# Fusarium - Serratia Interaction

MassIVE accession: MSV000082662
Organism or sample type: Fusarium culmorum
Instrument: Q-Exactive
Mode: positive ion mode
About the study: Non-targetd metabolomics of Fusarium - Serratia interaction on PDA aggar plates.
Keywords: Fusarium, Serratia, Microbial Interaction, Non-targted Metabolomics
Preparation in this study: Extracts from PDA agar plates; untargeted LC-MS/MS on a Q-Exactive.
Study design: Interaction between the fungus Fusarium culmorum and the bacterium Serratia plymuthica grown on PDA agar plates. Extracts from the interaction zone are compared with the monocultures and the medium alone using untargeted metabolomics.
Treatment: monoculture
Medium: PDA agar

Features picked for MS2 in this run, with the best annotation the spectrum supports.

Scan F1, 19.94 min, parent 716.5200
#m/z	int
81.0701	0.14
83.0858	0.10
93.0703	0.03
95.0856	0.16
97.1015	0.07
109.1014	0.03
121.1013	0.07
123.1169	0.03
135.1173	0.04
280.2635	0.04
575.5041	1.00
PE 34:2, C39H74NO8P, [M+H]+; phosphatidylethanolamine by its class-specific fragments.

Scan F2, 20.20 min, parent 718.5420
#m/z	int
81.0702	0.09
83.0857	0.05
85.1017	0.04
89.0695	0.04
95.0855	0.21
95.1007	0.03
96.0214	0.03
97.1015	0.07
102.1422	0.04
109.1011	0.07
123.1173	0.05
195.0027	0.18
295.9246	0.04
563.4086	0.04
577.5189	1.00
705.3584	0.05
[M+H]+ of PE 34:1, C39H76NO8P (rule-based lipid annotation).

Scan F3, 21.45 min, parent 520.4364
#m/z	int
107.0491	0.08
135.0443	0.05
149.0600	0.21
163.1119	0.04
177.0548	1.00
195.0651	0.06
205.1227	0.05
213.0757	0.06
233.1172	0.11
Ion C32H58NO4+, likely [M+NH4]+ of C32H54O4; structure open.

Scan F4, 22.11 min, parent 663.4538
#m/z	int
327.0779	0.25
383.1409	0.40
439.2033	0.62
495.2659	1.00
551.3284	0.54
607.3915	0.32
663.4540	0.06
Tris(2,4-di-tert-butylphenyl)phosphate, C42H63O4P, [M+H]+, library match (level 2). SMILES CC(C)(C)c1ccc(OP(=O)(Oc2ccc(C(C)(C)C)cc2C(C)(C)C)Oc2ccc(C(C)(C)C)cc2C(C)(C)C)c(C(C)(C)C)c1 Regioisomers cannot be ruled out by MS2. Compound class: Organic acids and derivatives > Organic phosphoric acids and derivatives.
